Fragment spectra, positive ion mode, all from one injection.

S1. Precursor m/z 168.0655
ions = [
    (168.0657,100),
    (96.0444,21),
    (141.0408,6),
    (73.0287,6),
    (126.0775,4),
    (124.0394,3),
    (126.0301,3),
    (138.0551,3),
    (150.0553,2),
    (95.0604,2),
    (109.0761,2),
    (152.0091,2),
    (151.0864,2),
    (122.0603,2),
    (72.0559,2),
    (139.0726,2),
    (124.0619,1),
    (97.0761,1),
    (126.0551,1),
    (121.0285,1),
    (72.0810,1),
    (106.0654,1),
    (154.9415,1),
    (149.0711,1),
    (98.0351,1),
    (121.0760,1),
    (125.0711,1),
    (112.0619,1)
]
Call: Composition C8H10NO3+; not identified further. Confidence 0.90. Observed at 0.3 min.
Annotated peaks: 73.0287 C3H5O2+ | 96.0444 C5H6NO+ | 106.0654 C7H8N+ | 121.0285 C7H5O2+ | 122.0603 C7H8NO+ | 124.0394 C6H6NO2+ | 126.0551 C6H8NO2+ | 138.0551 C7H8NO2+ | 150.0553 C8H8NO2+ | 168.0657 C8H10NO3+ (precursor)

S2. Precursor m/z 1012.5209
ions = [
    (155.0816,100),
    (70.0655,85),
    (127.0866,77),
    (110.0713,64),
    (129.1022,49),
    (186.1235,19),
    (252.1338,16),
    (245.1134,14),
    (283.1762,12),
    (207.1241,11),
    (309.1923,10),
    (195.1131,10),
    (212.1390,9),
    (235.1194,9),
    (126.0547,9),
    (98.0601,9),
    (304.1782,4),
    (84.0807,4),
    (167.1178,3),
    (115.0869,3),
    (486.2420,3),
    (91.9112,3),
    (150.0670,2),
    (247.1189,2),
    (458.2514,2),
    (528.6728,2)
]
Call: Composition C46H70N13O13+; not identified further. Confidence 0.93. Observed at 0.5 min.
Annotated peaks: 70.0655 C4H8N+ | 84.0807 C5H10N+ | 98.0601 C5H8NO+ | 110.0713 C5H8N3+ | 126.0547 C6H8NO2+ | 127.0866 C6H11N2O+ | 129.1022 C6H13N2O+ | 155.0816 C7H11N2O2+ | 186.1235 C8H16N3O2+ | 195.1131 C10H15N2O2+ | 207.1241 C10H15N4O+ | 212.1390 C10H18N3O2+ | 235.1194 C11H15N4O2+ | 245.1134 C10H17N2O5+ | 252.1338 C12H18N3O3+ | 309.1923 C15H25N4O3+

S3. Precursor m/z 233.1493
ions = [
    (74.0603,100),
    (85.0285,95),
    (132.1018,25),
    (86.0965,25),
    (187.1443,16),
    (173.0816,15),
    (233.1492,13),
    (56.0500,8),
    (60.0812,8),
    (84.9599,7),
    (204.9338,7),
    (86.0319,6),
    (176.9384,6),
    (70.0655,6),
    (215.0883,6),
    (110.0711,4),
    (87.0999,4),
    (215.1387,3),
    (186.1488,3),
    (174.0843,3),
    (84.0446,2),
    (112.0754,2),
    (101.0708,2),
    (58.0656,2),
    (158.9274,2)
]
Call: C10H21N2O4+; most likely C10H20N2O4 as [M+H]+. No structure assigned. Confidence 0.99. Observed at 0.6 min.
Annotated peaks: 56.0500 C3H6N+ | 60.0812 C3H10N+ | 70.0655 C4H8N+ | 74.0603 C3H8NO+ | 85.0285 C4H5O2+ | 86.0965 C5H12N+ | 132.1018 C6H14NO2+ | 173.0816 C8H13O4+ | 187.1443 C9H19N2O2+ | 233.1492 C10H21N2O4+ (precursor)

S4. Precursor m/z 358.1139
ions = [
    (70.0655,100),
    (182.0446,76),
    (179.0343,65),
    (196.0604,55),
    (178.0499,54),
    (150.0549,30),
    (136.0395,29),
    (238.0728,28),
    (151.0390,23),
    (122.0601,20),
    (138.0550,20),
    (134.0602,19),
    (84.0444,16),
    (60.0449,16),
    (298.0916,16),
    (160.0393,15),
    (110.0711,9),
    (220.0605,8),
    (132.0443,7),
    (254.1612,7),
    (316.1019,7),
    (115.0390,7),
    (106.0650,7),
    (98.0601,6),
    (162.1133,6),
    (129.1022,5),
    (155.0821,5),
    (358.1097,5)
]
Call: Composition C15H20NO9+; not identified further. Class: Carboxylic acids and derivatives. Confidence 1.00. Observed at 0.8 min.
Annotated peaks: 60.0449 C2H6NO+ | 70.0655 C4H8N+ | 84.0444 C4H6NO+ | 98.0601 C5H8NO+ | 106.0650 C7H8N+ | 115.0390 C5H7O3+ | 122.0601 C7H8NO+ | 132.0443 C8H6NO+ | 134.0602 C8H8NO+ | 136.0395 C7H6NO2+ | 138.0550 C7H8NO2+ | 150.0549 C8H8NO2+ | 151.0390 C8H7O3+ | 160.0393 C9H6NO2+ | 162.1133 C7H16NO3+ | 178.0499 C9H8NO3+ | 179.0343 C9H7O4+ | 182.0446 C8H8NO4+ | 196.0604 C9H10NO4+ | 220.0605 C11H10NO4+ | 298.0916 C13H16NO7+ | 316.1019 C13H18NO8+ | 358.1097 C15H20NO9+ (precursor)

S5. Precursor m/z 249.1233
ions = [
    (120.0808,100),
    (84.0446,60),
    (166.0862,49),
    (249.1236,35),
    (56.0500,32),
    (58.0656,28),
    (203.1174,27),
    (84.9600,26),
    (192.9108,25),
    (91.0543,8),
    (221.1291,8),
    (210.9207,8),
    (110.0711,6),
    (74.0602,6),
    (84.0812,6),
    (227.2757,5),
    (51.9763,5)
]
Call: Composition C13H17N2O3+; not identified further. Confidence 1.00. Observed at 0.9 min.
Annotated peaks: 56.0500 C3H6N+ | 58.0656 C3H8N+ | 74.0602 C3H8NO+ | 84.0446 C4H6NO+ | 84.0812 C5H10N+ | 91.0543 C7H7+ | 120.0808 C8H10N+ | 166.0862 C9H12NO2+ | 203.1174 C12H15N2O+ | 221.1291 C12H17N2O2+ | 249.1236 C13H17N2O3+ (precursor)
Structure candidates, most likely first: H-Thr-Phe-OH, CC(O)C(N)C(=O)NC(Cc1ccccc1)C(=O)O as [M+H-H2O]+: 0.30 | CC=C(N)C(=O)NC(Cc1ccccc1)C(=O)O as [M+H]+ (in silico): 0.05 | NC1(C(=O)NC(Cc2ccccc2)C(=O)O)CC1 as [M+H]+: 0.03 | not listed: 0.62

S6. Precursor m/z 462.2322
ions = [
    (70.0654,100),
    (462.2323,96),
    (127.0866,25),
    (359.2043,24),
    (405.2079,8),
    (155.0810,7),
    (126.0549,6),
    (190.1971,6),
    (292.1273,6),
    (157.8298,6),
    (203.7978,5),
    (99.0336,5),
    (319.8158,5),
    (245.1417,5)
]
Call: C20H33N5NaO6+; most likely C20H33N5O6 as [M+Na]+. No structure assigned. Class: Polypeptides. Another ion of the same compound would help confirm this. Confidence 0.92. Observed at 1.9 min.
Annotated peaks: 70.0654 C4H8N+ | 126.0549 C6H8NO2+ | 127.0866 C6H11N2O+ | 155.0810 C7H11N2O2+ | 292.1273 C12H19N3NaO4+ | 359.2043 C17H28N4NaO3+ | 462.2323 C20H33N5NaO6+ (precursor)

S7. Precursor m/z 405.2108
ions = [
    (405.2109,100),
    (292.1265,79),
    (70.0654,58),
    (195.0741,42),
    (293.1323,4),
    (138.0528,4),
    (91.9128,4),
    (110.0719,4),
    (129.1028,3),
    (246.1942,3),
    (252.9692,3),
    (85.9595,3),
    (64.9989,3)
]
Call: C18H30N4NaO5+; most likely C18H30N4O5 as [M+Na]+. No structure assigned. Class: Polypeptides. Confidence 0.96. Observed at 2.2 min.
Annotated peaks: 70.0654 C4H8N+ | 110.0719 C5H8N3+ | 129.1028 C6H13N2O+ | 138.0528 C5H9NNaO2+ | 195.0741 C7H12N2NaO3+ | 246.1942 C13H25N3Na+ | 292.1265 C12H19N3NaO4+ | 405.2109 C18H30N4NaO5+ (precursor)
Structure candidates for C18H30N4O5 [M+Na]+, most likely first: CC(C)CC(NC(=O)C1CCCN1C(=O)C1CCCN1C(=O)CN)C(=O)O (in silico): 0.09 | CCC(C)C(NC(=O)C1CCCN1C(=O)C1CCCN1C(=O)CN)C(=O)O (in silico): 0.07 | not listed: 0.84

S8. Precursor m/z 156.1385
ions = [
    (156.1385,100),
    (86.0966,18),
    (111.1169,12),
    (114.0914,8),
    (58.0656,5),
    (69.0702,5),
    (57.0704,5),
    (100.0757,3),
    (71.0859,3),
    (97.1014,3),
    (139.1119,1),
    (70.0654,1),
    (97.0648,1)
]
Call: Composition C9H18NO+; not identified further. Confidence 1.00. Observed at 2.5 min.
Annotated peaks: 57.0704 C4H9+ | 58.0656 C3H8N+ | 69.0702 C5H9+ | 70.0654 C4H8N+ | 71.0859 C5H11+ | 86.0966 C5H12N+ | 97.0648 C6H9O+ | 97.1014 C7H13+ | 100.0757 C5H10NO+ | 111.1169 C8H15+ | 114.0914 C6H12NO+ | 139.1119 C9H15O+ | 156.1385 C9H18NO+ (precursor)

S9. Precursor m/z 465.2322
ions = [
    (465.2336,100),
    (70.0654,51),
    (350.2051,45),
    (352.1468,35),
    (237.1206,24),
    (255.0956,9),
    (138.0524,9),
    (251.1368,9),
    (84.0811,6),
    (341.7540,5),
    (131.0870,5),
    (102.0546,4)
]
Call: C20H34N4NaO7+; most likely C20H34N4O7 as [M+Na]+. No structure assigned. Confidence 0.98. Observed at 2.6 min.
Annotated peaks: 70.0654 C4H8N+ | 84.0811 C5H10N+ | 102.0546 C4H8NO2+ | 138.0524 C5H9NNaO2+ | 237.1206 C10H18N2NaO3+ | 251.1368 C11H20N2NaO3+ | 255.0956 C9H16N2NaO5+ | 350.2051 C16H29N3NaO4+ | 352.1468 C14H23N3NaO6+ | 465.2336 C20H34N4NaO7+ (precursor)
Structure candidates for C20H34N4O7 [M+Na]+, most likely first: CCC(C)C(NC(=O)C1CCCN1C(=O)C(NC(=O)C(N)CC(=O)O)C(C)C)C(=O)O (in silico): 0.07 | CC(C)CC(NC(=O)C1CCCN1C(=O)C(NC(=O)C(N)CC(=O)O)C(C)C)C(=O)O (in silico): 0.05 | not listed: 0.88

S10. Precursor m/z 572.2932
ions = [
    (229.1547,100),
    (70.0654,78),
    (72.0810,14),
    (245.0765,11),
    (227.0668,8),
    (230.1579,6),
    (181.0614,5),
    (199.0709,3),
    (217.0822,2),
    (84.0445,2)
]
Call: Composition C25H42N5O10+; not identified further. Class: Carboxylic acids and derivatives. Confidence 0.99. Observed at 2.7 min.
Annotated peaks: 70.0654 C4H8N+ | 72.0810 C4H10N+ | 181.0614 C8H9N2O3+ | 227.0668 C9H11N2O5+ | 229.1547 C11H21N2O3+ | 245.0765 C9H13N2O6+

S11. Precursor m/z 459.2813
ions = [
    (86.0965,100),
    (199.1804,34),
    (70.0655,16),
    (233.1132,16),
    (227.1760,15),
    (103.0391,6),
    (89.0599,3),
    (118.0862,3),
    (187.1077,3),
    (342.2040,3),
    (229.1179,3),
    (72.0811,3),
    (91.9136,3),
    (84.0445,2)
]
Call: Composition C21H39N4O7+; not identified further. Possibly formed in the source. Confidence 0.93. Observed at 2.9 min.
Annotated peaks: 70.0655 C4H8N+ | 86.0965 C5H12N+ | 103.0391 C4H7O3+ | 199.1804 C11H23N2O+ | 227.1760 C12H23N2O2+ | 233.1132 C9H17N2O5+

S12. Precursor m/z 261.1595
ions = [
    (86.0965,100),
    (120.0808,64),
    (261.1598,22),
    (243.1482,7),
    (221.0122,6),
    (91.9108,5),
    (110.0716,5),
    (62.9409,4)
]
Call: Composition C15H21N2O2+; not identified further. Class: Carboxylic acids and derivatives. Confidence 0.97. Observed at 3.0 min.
Annotated peaks: 86.0965 C5H12N+ | 120.0808 C8H10N+ | 243.1482 C15H19N2O+ | 261.1598 C15H21N2O2+ (precursor)
Structure candidates, most likely first: 3-benzyl-6-butylpiperazine-2,5-dione, CCCCC1NC(=O)C(Cc2ccccc2)NC1=O as [M+H]+: 0.14 | 3-benzyl-1-methyl-6-propan-2-ylpiperazine-2,5-dione, CC(C)C1C(=O)NC(Cc2ccccc2)C(=O)N1C as [M+H]+: 0.04 | H-Phe-Leu-OH, CC(C)CC(NC(=O)C(N)Cc1ccccc1)C(=O)O as [M+H-H2O]+: 0.04 | not listed: 0.78

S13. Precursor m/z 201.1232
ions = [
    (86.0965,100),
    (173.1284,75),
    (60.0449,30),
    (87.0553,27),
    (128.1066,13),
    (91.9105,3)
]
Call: Composition C9H17N2O3+; not identified further. Class: Carboxylic acids and derivatives. Confidence 1.00. Observed at 3.0 min.
Annotated peaks: 60.0449 C2H6NO+ | 86.0965 C5H12N+ | 87.0553 C3H7N2O+ | 128.1066 C7H14NO+ | 173.1284 C8H17N2O2+

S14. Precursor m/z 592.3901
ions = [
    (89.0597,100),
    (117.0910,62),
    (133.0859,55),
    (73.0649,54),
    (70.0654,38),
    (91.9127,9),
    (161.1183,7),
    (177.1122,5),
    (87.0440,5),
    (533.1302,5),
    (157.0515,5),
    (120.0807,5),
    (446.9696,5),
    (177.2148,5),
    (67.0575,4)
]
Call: Composition C26H58NO13+; not identified further. Class: Organooxygen compounds. Confidence 0.99. Observed at 3.5 min.
Annotated peaks: 73.0649 C4H9O+ | 87.0440 C4H7O2+ | 89.0597 C4H9O2+ | 117.0910 C6H13O2+ | 133.0859 C6H13O3+ | 177.1122 C8H17O4+

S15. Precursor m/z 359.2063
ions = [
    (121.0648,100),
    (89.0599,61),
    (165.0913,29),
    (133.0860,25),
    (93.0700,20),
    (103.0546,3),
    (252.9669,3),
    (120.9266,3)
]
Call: Composition C18H31O7+; not identified further. Class: Phenol ethers. Confidence 1.00. Observed at 3.9 min.
Annotated peaks: 89.0599 C4H9O2+ | 93.0700 C7H9+ | 121.0648 C8H9O+ | 133.0860 C6H13O3+ | 165.0913 C10H13O2+

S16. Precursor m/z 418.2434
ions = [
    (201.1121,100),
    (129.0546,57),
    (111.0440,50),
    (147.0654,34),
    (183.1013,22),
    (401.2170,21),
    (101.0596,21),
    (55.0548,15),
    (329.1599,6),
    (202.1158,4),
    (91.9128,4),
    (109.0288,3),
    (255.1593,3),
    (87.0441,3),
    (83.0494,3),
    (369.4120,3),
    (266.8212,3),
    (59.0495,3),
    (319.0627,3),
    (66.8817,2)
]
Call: Formula C20H32O8, ion [M+NH4]+. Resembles (AA-BD)2 cylic (O=C1CCCCC(=O)OCCCCOC(=O)CCCCC(=O)OCCCCO1) but not peak for peak; possibly an isomer. Observed at 5.4 min.
Annotated peaks: 55.0548 C4H7+ | 83.0494 C5H7O+ | 101.0596 C5H9O2+ | 111.0440 C6H7O2+ | 129.0546 C6H9O3+ | 147.0654 C6H11O4+ | 183.1013 C10H15O3+ | 201.1121 C10H17O4+ | 255.1593 C14H23O4+ | 401.2170 C20H33O8+

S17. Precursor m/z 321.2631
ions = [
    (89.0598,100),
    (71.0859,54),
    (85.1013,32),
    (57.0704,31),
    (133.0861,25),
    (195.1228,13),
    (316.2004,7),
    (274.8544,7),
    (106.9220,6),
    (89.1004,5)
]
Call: C17H37O5+; most likely C17H36O5 as [M+H]+. No structure assigned. Class: Organooxygen compounds. Confidence 0.98. Observed at 5.8 min.
Annotated peaks: 57.0704 C4H9+ | 71.0859 C5H11+ | 85.1013 C6H13+ | 195.1228 C8H19O5+
Structure candidates for C17H36O5 [M+H]+, most likely first: 2-[2-[2-(2-nonoxyethoxy)ethoxy]ethoxy]ethanol, CCCCCCCCCOCCOCCOCCOCCO: 0.30 | 2-[2-[2-[2-(7-methyloctoxy)ethoxy]ethoxy]ethoxy]ethanol, CC(C)CCCCCCOCCOCCOCCOCCO: 0.04 | not listed: 0.66

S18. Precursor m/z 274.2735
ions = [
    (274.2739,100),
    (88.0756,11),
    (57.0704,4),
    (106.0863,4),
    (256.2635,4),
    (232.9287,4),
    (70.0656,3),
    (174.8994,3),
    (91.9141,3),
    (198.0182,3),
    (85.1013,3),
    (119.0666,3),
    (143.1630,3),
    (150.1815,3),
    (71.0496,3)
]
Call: C16H36NO2+; most likely C16H35NO2 as [M+H]+. No structure assigned. Confidence 0.93. Observed at 6.1 min.
Annotated peaks: 57.0704 C4H9+ | 70.0656 C4H8N+ | 71.0496 C4H7O+ | 85.1013 C6H13+ | 88.0756 C4H10NO+ | 106.0863 C4H12NO2+ | 256.2635 C16H34NO+ | 274.2739 C16H36NO2+ (precursor)
Structure candidates, most likely first: Lauryldiethanolamine, CCCCCCCCCCCCN(CCO)CCO as [M+H]+: 0.39 | Palmitic acid, CCCCCCCCCCCCCCCC(=O)O as [M+NH4]+: 0.20 | not listed: 0.41

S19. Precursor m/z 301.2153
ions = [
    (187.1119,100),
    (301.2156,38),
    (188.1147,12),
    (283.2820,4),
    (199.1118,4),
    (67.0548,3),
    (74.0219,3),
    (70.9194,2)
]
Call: C20H29O2+; most likely C20H28O2 as [M+H]+. No structure assigned. Class: Prenol lipids. Confidence 0.99. Observed at 6.2 min.
Annotated peaks: 187.1119 C13H15O+ | 301.2156 C20H29O2+ (precursor)
Structure candidates for C20H28O2 [M+H]+, most likely first: Spruceanol, C=Cc1c(C)c(O)cc2c1CCC1C2(C)CCC(O)C1(C)C: 0.21 | CCc1c(C)ccc2c1C(=O)CC1C2(C)CCC(O)C1(C)C: 0.13 | Sugikurojin A, CC(C)c1cc2c(cc1O)C1(C)CCCC(C)(CO)C1C=C2: 0.04 | 7-oxodehydroabietinol, CC(C)c1ccc2c(c1)C(=O)CC1C(C)(CO)CCCC21C: 0.03 | not listed: 0.59

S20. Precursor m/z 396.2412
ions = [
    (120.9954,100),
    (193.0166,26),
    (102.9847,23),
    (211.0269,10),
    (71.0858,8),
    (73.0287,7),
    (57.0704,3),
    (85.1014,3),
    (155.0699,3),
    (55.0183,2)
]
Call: C18H38NO6S+; most likely C18H34O6S as [M+NH4]+. No structure assigned. Class: Carboxylic acids and derivatives. Confidence 0.96. Observed at 7.0 min.
Annotated peaks: 71.0858 C5H11+ | 73.0287 C3H5O2+ | 102.9847 C3H3O2S+ | 120.9954 C3H5O3S+ | 193.0166 C6H9O5S+ | 211.0269 C6H11O6S+
Structure candidates for C18H34O6S [M+NH4]+, most likely first: CCCCCCCCCCCCOC(=O)CCS(=O)(=O)CCC(=O)O (in silico): 0.17 | not listed: 0.83

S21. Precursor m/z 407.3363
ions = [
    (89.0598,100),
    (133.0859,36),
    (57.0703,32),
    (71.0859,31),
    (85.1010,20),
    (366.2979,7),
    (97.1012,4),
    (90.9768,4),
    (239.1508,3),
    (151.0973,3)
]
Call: C22H46O6, [M+H]+: Laureth-5 or an isomer (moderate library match). CCCCCCCCCCCCOCCOCCOCCOCCOCCO The spectrum does not place double bonds or branches. Class: Organooxygen compounds. Observed at 7.1 min.
Annotated peaks: 57.0703 C4H9+ | 71.0859 C5H11+ | 85.1010 C6H13+ | 97.1012 C7H13+ | 151.0973 C6H15O4+

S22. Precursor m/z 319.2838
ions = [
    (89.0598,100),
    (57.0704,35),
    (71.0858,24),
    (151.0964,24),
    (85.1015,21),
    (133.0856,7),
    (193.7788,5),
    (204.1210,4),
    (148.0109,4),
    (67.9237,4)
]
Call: Neutral formula C18H38O4 ([M+H]+); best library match Triethylene Glycol Monododecyl Ether, SMILES CCCCCCCCCCCCOCCOCCOCCO. The spectrum does not place double bonds or branches. Observed at 7.2 min.
Annotated peaks: 57.0704 C4H9+ | 71.0858 C5H11+ | 85.1015 C6H13+ | 151.0964 C6H15O4+

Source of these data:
Species: Homo sapiens
MS platform: Q Exactive
Study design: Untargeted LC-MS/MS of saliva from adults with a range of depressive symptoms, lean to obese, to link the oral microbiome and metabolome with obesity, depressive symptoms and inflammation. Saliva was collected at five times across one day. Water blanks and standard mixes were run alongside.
Material: saliva
Time: 10:00 h
Extract: 80% methanol
Study: SEED - Saliva Dataset
